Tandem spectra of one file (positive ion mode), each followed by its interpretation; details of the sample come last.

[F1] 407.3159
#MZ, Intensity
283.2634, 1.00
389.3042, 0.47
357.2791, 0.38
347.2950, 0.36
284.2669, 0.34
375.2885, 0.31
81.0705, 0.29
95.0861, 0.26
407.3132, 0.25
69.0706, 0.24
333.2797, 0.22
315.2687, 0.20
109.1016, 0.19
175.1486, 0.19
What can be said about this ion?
The ion is C25H43O4+. It comes off at 5.8 min.
Fragment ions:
  69.0706 C5H9+
  81.0705 C6H9+
  95.0861 C7H11+
  109.1016 C8H13+
  175.1486 C13H19+
  283.2634 C18H35O2+
  315.2687 C22H35O+
  333.2797 C22H37O2+
  347.2950 C23H39O2+
  357.2791 C24H37O2+
  407.3132 C25H43O4+ precursor

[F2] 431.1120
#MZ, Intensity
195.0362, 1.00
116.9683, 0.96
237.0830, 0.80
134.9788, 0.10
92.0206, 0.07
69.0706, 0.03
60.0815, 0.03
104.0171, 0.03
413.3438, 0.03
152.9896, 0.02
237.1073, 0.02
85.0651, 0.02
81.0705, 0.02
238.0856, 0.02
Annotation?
No confident match or formula. It comes off at 5.9 min.

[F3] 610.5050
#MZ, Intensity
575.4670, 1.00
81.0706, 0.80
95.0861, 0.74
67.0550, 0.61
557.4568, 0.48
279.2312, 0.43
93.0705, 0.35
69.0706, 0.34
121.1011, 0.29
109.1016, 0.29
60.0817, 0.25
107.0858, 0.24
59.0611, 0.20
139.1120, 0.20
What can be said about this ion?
The ion is C36H68NO6+. It comes off at 6.2 min.
Fragment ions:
  67.0550 C5H7+
  69.0706 C5H9+
  81.0706 C6H9+
  93.0705 C7H9+
  95.0861 C7H11+
  107.0858 C8H11+
  109.1016 C8H13+
  121.1011 C9H13+
  139.1120 C9H15O+
  557.4568 C36H61O4+
  575.4670 C36H63O5+

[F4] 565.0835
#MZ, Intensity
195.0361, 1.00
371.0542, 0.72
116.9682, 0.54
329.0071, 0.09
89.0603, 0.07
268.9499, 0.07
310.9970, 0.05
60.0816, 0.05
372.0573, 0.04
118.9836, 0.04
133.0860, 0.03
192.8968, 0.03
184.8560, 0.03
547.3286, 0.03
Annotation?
No confident match or formula. It comes off at 6.2 min.

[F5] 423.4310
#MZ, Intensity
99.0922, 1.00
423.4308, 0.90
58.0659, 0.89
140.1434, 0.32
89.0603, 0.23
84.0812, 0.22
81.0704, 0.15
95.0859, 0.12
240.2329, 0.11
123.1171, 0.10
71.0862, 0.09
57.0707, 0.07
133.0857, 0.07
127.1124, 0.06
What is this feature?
C27H55N2O+; most likely C27H54N2O as [M+H]+. No structure assigned. It comes off at 6.4 min.
Ranked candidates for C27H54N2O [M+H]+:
  N-(2,2,6,6-tetramethylpiperidin-4-yl)octadecanamide, CCCCCCCCCCCCCCCCCC(=O)NC1CC(C)(C)NC(C)(C)C1 (39%)
  something else (61%)
Fragment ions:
  57.0707 C4H9+
  58.0659 C3H8N+
  71.0862 C5H11+
  81.0704 C6H9+
  84.0812 C5H10N+
  95.0859 C7H11+
  99.0922 C5H11N2+
  123.1171 C9H15+
  127.1124 C8H15O+
  140.1434 C9H18N+
  240.2329 C15H30NO+
  423.4308 C27H55N2O+ precursor

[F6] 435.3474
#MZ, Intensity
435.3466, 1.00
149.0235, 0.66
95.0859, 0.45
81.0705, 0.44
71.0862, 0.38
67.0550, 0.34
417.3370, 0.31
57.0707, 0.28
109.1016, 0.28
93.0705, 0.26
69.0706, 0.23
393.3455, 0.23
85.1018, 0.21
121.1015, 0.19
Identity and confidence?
The ion is C27H47O4+. It comes off at 6.8 min.
Fragment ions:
  57.0707 C4H9+
  67.0550 C5H7+
  69.0706 C5H9+
  71.0862 C5H11+
  81.0705 C6H9+
  85.1018 C6H13+
  93.0705 C7H9+
  95.0859 C7H11+
  109.1016 C8H13+
  121.1015 C9H13+
  149.0235 C8H5O3+
  417.3370 C27H45O3+
  435.3466 C27H47O4+ precursor

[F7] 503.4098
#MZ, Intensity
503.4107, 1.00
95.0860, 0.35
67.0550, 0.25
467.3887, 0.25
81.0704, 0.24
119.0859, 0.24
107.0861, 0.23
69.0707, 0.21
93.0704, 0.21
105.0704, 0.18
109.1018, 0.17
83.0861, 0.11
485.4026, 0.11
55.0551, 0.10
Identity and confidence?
The ion is C32H55O4+. It comes off at 6.9 min.
Fragment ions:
  55.0551 C4H7+
  67.0550 C5H7+
  69.0707 C5H9+
  81.0704 C6H9+
  83.0861 C6H11+
  93.0704 C7H9+
  95.0860 C7H11+
  105.0704 C8H9+
  107.0861 C8H11+
  109.1018 C8H13+
  119.0859 C9H11+
  467.3887 C32H51O2+
  503.4107 C32H55O4+ precursor

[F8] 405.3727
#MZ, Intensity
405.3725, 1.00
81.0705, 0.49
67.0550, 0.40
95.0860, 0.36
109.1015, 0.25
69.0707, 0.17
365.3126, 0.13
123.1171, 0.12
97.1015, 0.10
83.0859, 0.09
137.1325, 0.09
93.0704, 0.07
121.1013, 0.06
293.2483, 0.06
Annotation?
The ion is C27H49O2+. It comes off at 7.0 min.
Fragment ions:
  67.0550 C5H7+
  69.0707 C5H9+
  81.0705 C6H9+
  83.0859 C6H11+
  93.0704 C7H9+
  95.0860 C7H11+
  97.1015 C7H13+
  109.1015 C8H13+
  121.1013 C9H13+
  123.1171 C9H15+
  137.1325 C10H17+
  293.2483 C19H33O2+
  405.3725 C27H49O2+ precursor

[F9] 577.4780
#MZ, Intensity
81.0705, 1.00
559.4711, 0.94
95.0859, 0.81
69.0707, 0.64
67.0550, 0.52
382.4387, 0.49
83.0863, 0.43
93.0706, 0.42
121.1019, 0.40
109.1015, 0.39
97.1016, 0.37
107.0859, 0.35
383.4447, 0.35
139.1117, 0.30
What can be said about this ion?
The ion is best explained as C31H65N2O7+. It comes off at 7.2 min.
Fragment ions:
  67.0550 C5H7+
  69.0707 C5H9+
  81.0705 C6H9+
  83.0863 C6H11+
  93.0706 C7H9+
  95.0859 C7H11+
  97.1016 C7H13+
  107.0859 C8H11+
  109.1015 C8H13+
  121.1019 C9H13+
  139.1117 C9H15O+
  559.4711 C31H63N2O6+

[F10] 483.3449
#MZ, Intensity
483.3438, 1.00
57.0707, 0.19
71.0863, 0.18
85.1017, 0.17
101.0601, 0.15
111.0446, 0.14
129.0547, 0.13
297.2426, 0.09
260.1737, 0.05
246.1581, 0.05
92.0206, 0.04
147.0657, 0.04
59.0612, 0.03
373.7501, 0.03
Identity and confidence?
The ion is C29H48NaO4+. This ion alone may not settle the call. It comes off at 7.3 min.
Fragment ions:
  57.0707 C4H9+
  71.0863 C5H11+
  85.1017 C6H13+
  101.0601 C5H9O2+
  111.0446 C6H7O2+
  129.0547 C6H9O3+
  147.0657 C6H11O4+
  297.2426 C18H33O3+
  483.3438 C29H48NaO4+ precursor

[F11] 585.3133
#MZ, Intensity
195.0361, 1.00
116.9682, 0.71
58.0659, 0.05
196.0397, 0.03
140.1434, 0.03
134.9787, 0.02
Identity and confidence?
No confident match or formula. It comes off at 7.4 min.

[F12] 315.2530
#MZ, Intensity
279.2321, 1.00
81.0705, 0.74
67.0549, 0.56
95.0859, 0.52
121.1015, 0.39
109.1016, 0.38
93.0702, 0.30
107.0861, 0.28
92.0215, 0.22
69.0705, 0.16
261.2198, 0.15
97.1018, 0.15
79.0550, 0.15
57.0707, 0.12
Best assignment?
The ion is C18H35O4+. It comes off at 7.5 min.
Fragment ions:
  57.0707 C4H9+
  67.0549 C5H7+
  69.0705 C5H9+
  79.0550 C6H7+
  81.0705 C6H9+
  93.0702 C7H9+
  95.0859 C7H11+
  97.1018 C7H13+
  107.0861 C8H11+
  109.1016 C8H13+
  121.1015 C9H13+
  279.2321 C18H31O2+

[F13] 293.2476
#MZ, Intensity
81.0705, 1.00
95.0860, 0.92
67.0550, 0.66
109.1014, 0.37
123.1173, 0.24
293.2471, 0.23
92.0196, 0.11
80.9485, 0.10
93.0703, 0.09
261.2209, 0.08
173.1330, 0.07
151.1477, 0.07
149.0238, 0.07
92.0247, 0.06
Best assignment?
The ion is C19H33O2+. Class: Fatty Acyls. It comes off at 7.6 min.
Fragment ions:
  67.0550 C5H7+
  81.0705 C6H9+
  93.0703 C7H9+
  95.0860 C7H11+
  109.1014 C8H13+
  123.1173 C9H15+
  151.1477 C11H19+
  293.2471 C19H33O2+ precursor

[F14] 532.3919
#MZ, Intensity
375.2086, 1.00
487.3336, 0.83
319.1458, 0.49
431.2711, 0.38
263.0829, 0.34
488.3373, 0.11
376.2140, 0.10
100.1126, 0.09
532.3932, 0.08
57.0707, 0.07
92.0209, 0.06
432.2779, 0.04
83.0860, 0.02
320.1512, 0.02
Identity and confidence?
The ion is C32H55NO3P+. It comes off at 8.3 min.
Fragment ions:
  57.0707 C4H9+
  100.1126 C6H14N+
  319.1458 C18H24O3P+
  375.2086 C22H32O3P+
  431.2711 C26H40O3P+
  487.3336 C30H48O3P+
  532.3932 C32H55NO3P+ precursor

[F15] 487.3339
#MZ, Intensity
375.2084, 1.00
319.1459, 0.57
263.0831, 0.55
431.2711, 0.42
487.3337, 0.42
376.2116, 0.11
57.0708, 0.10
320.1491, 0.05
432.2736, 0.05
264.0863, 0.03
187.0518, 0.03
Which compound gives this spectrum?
C30H48O3P+; most likely C30H47O3P as [M+H]+. No structure assigned. Class: Benzene and substituted derivatives. It comes off at 8.3 min.
Ranked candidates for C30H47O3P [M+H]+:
  CCP(=O)(Oc1ccc(C(C)(C)C)cc1C(C)(C)C)Oc1ccc(C(C)(C)C)cc1C(C)(C)C (in silico) (8%)
  bis(2,4-ditert-butyl-6-methylphenyl) hydrogen phosphite, Cc1cc(C(C)(C)C)cc(C(C)(C)C)c1OP(O)Oc1c(C)cc(C(C)(C)C)cc1C(C)(C)C (6%)
  bis(2,4-ditert-butylphenyl) ethyl phosphite, CCOP(Oc1ccc(C(C)(C)C)cc1C(C)(C)C)Oc1ccc(C(C)(C)C)cc1C(C)(C)C (4%)
  bis(2,6-ditert-butyl-4-methylphenyl) hydrogen phosphite, Cc1cc(C(C)(C)C)c(OP(O)Oc2c(C(C)(C)C)cc(C)cc2C(C)(C)C)c(C(C)(C)C)c1 (4%)
  something else (78%)
Fragment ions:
  57.0708 C4H9+
  263.0831 C14H16O3P+
  319.1459 C18H24O3P+
  375.2084 C22H32O3P+
  431.2711 C26H40O3P+
  487.3337 C30H48O3P+ precursor

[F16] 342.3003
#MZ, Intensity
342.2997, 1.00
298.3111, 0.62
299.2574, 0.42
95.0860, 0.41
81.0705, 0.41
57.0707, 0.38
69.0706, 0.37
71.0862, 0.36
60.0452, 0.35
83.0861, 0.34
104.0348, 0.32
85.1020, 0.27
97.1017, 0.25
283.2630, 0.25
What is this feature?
The ion is C20H40NO3+. It comes off at 8.3 min.
Fragment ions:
  57.0707 C4H9+
  60.0452 C2H6NO+
  69.0706 C5H9+
  71.0862 C5H11+
  81.0705 C6H9+
  83.0861 C6H11+
  85.1020 C6H13+
  95.0860 C7H11+
  97.1017 C7H13+
  104.0348 C3H6NO3+
  298.3111 C19H40NO+
  342.2997 C20H40NO3+ precursor

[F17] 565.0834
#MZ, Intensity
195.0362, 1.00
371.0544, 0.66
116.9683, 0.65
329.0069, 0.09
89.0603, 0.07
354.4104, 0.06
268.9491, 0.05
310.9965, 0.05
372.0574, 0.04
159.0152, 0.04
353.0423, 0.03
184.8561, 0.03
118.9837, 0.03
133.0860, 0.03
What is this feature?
Not annotated. It comes off at 8.5 min.

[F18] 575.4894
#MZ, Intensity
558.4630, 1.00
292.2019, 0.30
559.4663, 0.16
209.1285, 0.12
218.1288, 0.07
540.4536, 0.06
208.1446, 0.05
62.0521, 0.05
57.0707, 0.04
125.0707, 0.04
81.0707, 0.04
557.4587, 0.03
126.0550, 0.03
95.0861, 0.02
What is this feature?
C34H63N4O3+; most likely C34H59N3O3 as [M+NH4]+. No structure assigned. It comes off at 8.7 min.
Ranked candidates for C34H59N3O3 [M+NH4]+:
  CCCCCCCCCCCCCCCCCC(=O)Nc1cc(NC(=O)C(C)(C)C)cc(NC(=O)C(C)(C)C)c1 (in silico) (17%)
  something else (83%)
Fragment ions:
  57.0707 C4H9+
  208.1446 C11H18N3O+
  209.1285 C11H17N2O2+
  218.1288 C12H16N3O+
  540.4536 C34H58N3O2+
  558.4630 C34H60N3O3+

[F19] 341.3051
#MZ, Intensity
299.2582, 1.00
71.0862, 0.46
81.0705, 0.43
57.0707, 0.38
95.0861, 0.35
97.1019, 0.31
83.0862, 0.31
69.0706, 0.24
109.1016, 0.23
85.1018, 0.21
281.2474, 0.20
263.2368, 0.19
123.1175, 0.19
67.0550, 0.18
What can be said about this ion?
C21H41O3+; most likely C21H40O3 as [M+H]+. No structure assigned. It comes off at 8.9 min.
Fragment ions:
  57.0707 C4H9+
  67.0550 C5H7+
  69.0706 C5H9+
  71.0862 C5H11+
  81.0705 C6H9+
  83.0862 C6H11+
  85.1018 C6H13+
  95.0861 C7H11+
  97.1019 C7H13+
  109.1016 C8H13+
  123.1175 C9H15+
  299.2582 C18H35O3+

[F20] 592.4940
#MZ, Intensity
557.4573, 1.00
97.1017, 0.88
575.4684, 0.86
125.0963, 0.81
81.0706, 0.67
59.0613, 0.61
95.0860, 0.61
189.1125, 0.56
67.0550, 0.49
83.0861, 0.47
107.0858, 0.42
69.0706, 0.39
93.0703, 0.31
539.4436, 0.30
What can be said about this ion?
Ion formula probably C36H66NO5+. It comes off at 8.9 min.
Fragment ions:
  67.0550 C5H7+
  69.0706 C5H9+
  81.0706 C6H9+
  83.0861 C6H11+
  93.0703 C7H9+
  95.0860 C7H11+
  97.1017 C7H13+
  107.0858 C8H11+
  125.0963 C8H13O+
  189.1125 C9H17O4+
  557.4573 C36H61O4+
  575.4684 C36H63O5+

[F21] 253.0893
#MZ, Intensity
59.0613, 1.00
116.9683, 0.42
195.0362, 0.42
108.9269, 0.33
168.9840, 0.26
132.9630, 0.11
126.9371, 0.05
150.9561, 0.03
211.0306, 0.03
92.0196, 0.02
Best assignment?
No confident match or formula. It comes off at 9.3 min.

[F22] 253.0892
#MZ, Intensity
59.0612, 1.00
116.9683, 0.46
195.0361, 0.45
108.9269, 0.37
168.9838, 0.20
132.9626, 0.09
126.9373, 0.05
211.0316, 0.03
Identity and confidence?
No annotation. It comes off at 9.4 min.

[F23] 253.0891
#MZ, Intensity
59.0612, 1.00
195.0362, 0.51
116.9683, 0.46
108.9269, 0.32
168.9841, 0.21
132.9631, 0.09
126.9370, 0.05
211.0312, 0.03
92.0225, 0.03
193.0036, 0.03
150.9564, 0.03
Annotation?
No confident match or formula. It comes off at 9.7 min.

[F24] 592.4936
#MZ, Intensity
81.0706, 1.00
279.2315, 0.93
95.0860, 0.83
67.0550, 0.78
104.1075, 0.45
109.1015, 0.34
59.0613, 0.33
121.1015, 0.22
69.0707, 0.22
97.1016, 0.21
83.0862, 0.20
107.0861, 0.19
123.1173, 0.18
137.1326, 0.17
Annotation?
The ion is C36H66NO5+. It comes off at 10.0 min.
Fragment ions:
  67.0550 C5H7+
  69.0707 C5H9+
  81.0706 C6H9+
  83.0862 C6H11+
  95.0860 C7H11+
  97.1016 C7H13+
  107.0861 C8H11+
  109.1015 C8H13+
  121.1015 C9H13+
  123.1173 C9H15+
  137.1326 C10H17+

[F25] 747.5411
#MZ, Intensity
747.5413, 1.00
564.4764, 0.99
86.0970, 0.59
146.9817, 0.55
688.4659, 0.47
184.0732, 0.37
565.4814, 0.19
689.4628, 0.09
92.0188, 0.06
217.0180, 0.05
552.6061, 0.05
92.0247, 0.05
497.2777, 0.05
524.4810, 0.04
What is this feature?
C41H77N2NaO6P+; most likely C41H77N2O6P as [M+Na]+. No structure assigned. It comes off at 10.1 min.
Fragment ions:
  86.0970 C5H12N+
  146.9817 C2H5NaO4P+
  524.4810 C34H63NNaO+
  747.5413 C41H77N2NaO6P+ precursor

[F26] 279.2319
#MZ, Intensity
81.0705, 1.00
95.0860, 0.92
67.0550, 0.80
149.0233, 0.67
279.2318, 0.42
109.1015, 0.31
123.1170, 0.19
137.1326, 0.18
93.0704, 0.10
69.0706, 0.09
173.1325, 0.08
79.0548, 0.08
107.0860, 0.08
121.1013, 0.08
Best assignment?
The ion is C18H31O2+. It comes off at 10.1 min.
Fragment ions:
  67.0550 C5H7+
  69.0706 C5H9+
  79.0548 C6H7+
  81.0705 C6H9+
  93.0704 C7H9+
  95.0860 C7H11+
  107.0860 C8H11+
  109.1015 C8H13+
  121.1013 C9H13+
  123.1170 C9H15+
  137.1326 C10H17+
  279.2318 C18H31O2+ precursor

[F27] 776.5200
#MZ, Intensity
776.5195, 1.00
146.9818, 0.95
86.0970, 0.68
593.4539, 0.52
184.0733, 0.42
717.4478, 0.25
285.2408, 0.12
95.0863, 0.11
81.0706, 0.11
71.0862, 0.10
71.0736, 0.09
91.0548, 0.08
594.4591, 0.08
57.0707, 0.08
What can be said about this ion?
C42H76NNaO8P+; most likely C42H76NO8P as [M+Na]+. No structure assigned. It comes off at 11.2 min.
Fragment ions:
  57.0707 C4H9+
  71.0862 C5H11+
  81.0706 C6H9+
  86.0970 C5H12N+
  91.0548 C7H7+
  95.0863 C7H11+
  146.9818 C2H5NaO4P+
  717.4478 C39H67NaO8P+
  776.5195 C42H76NNaO8P+ precursor

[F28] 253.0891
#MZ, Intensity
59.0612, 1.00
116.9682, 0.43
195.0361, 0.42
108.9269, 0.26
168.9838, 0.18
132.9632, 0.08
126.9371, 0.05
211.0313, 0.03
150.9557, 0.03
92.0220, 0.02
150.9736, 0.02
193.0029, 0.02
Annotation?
No annotation. It comes off at 11.3 min.

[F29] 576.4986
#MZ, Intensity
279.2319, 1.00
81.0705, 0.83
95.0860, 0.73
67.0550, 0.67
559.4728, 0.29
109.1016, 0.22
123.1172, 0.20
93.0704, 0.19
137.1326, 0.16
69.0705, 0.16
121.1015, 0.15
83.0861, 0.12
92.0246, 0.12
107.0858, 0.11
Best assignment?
C36H66NO4+; most likely C36H62O4 as [M+NH4]+. No structure assigned. It comes off at 11.6 min.
Ranked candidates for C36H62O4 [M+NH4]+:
  CCCCCC=CCC=CCCCCCCCC(=O)OC(C=CC=CCCCCCCCC(=O)O)CCCCC (7%)
  CCCCCC=CCC=CCCCCCCCC(=O)OC(CCCCCCC=CCC=CCCCCC)C(=O)O (6%)
  something else (87%)
Fragment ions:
  67.0550 C5H7+
  69.0705 C5H9+
  81.0705 C6H9+
  83.0861 C6H11+
  93.0704 C7H9+
  95.0860 C7H11+
  107.0858 C8H11+
  109.1016 C8H13+
  121.1015 C9H13+
  123.1172 C9H15+
  137.1326 C10H17+
  279.2319 C18H31O2+
  559.4728 C36H63O4+

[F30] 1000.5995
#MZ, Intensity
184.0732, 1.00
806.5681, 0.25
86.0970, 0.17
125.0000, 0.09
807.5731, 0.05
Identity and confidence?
Not annotated. It comes off at 11.7 min.

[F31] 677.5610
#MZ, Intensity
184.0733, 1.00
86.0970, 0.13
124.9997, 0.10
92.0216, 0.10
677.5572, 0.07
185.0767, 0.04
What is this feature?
Fragments are those of a sphingomyelin. Mass fits SM 32:0;O2, C37H77N2O6P, as [M+H]+. It comes off at 11.9 min.
Fragment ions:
  86.0970 C5H12N+
  124.9997 C2H6O4P+
  184.0733 C5H15NO4P+
  677.5572 C37H78N2O6P+ precursor

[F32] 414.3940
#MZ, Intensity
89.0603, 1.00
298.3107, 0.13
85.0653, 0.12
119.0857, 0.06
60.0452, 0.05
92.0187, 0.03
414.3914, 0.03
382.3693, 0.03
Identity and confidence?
Ion formula probably C25H52NO3+. It comes off at 12.0 min.
Fragment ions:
  60.0452 C2H6NO+
  85.0653 C5H9O+
  119.0857 C9H11+
  298.3107 C19H40NO+
  414.3914 C25H52NO3+ precursor

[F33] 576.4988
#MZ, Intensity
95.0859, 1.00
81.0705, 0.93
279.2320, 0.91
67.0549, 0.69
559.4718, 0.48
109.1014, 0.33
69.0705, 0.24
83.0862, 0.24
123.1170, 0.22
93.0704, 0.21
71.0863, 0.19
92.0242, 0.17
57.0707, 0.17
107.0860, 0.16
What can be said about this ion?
C36H66NO4+; most likely C36H62O4 as [M+NH4]+. No structure assigned. It comes off at 12.5 min.
Ranked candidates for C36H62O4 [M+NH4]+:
  CCCCCC=CCC=CCCCCCCCC(=O)OC(C=CC=CCCCCCCCC(=O)O)CCCCC (7%)
  CCCCCC=CCC=CCCCCCCCC(=O)OC(CCCCCCC=CCC=CCCCCC)C(=O)O (6%)
  something else (87%)
Fragment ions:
  57.0707 C4H9+
  67.0549 C5H7+
  69.0705 C5H9+
  71.0863 C5H11+
  81.0705 C6H9+
  83.0862 C6H11+
  93.0704 C7H9+
  95.0859 C7H11+
  107.0860 C8H11+
  109.1014 C8H13+
  123.1170 C9H15+
  279.2320 C18H31O2+

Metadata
Species: Homo sapiens
MS platform: Q-Exactive MS
Study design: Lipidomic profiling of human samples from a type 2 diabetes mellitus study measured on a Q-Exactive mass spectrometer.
Data set: Lipidomic data of type 2 diabetes mellitus collected via Q-Exactive MS
